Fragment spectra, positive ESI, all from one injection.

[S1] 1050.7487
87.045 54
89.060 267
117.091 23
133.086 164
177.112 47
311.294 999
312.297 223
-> C52H108NO19+; most likely C52H104O19 as [M+NH4]+. No structure assigned. (p = 0.92). RT = 354 s.
Possible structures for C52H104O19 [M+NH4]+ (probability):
  CCCCCCCCCCCCCCCCCC(=O)OCCOCCOCCOCCOCCOCCOCCOCCOCCOCCOCCOCCOCCOCCOCCOCCOCCO (in silico): 19%
  something else: 81%
Assigned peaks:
  m/z 87.045 C4H7O2+
  m/z 89.060 C4H9O2+
  m/z 311.294 C20H39O2+

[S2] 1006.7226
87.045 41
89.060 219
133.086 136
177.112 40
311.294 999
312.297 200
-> C50H104NO18+; most likely C50H100O18 as [M+NH4]+. No structure assigned. (p = 0.93). RT = 355 s.
Possible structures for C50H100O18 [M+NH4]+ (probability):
  CCCCCCCCCCCCCCCCCC(=O)OCCOCCOCCOCCOCCOCCOCCOCCOCCOCCOCCOCCOCCOCCOCCOCCO (in silico): 21%
  something else: 79%
Assigned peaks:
  m/z 87.045 C4H7O2+
  m/z 89.060 C4H9O2+
  m/z 311.294 C20H39O2+

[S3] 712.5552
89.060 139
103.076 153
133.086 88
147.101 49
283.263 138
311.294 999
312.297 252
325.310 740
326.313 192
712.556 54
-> C37H78NO11+; most likely C37H74O11 as [M+NH4]+. No structure assigned. (p = 0.98). RT = 366 s.
Possible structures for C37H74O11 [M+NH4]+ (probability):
  CCCCCCCCCCCCCCCCCC(=O)OCCOCCOCCOCCOCCOCCOCCOCCOCCOC: 24%
  CCCCCCCCCCCCCCCCCCC(=O)OCCOCCOCCOCCOCCOCCOCCOCCOCCO: 5%
  something else: 71%
Assigned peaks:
  m/z 103.076 C5H11O2+
  m/z 147.101 C7H15O3+
  m/z 283.263 C18H35O2+
  m/z 311.294 C20H39O2+
  m/z 325.310 C21H41O2+
  m/z 712.556 C37H78NO11+ precursor

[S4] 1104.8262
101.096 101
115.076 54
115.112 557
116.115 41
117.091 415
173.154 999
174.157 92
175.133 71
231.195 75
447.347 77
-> Unassigned. RT = 369 s

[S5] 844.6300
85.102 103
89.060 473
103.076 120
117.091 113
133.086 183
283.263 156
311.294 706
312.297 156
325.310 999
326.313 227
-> C43H90NO14+; most likely C43H86O14 as [M+NH4]+. No structure assigned. (p = 0.93). RT = 365 s.
Assigned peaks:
  m/z 85.102 C6H13+
  m/z 89.060 C4H9O2+
  m/z 103.076 C5H11O2+
  m/z 117.091 C6H13O2+
  m/z 283.263 C18H35O2+
  m/z 311.294 C20H39O2+
  m/z 325.310 C21H41O2+

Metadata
Organism or sample type: Homo sapiens
MS platform: Q Exactive
Preparation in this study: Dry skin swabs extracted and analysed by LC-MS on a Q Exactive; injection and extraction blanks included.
Sample: time: 2 days since placement; material: skin swab, left hip (dry swab); clinical group: pre rupture
Project: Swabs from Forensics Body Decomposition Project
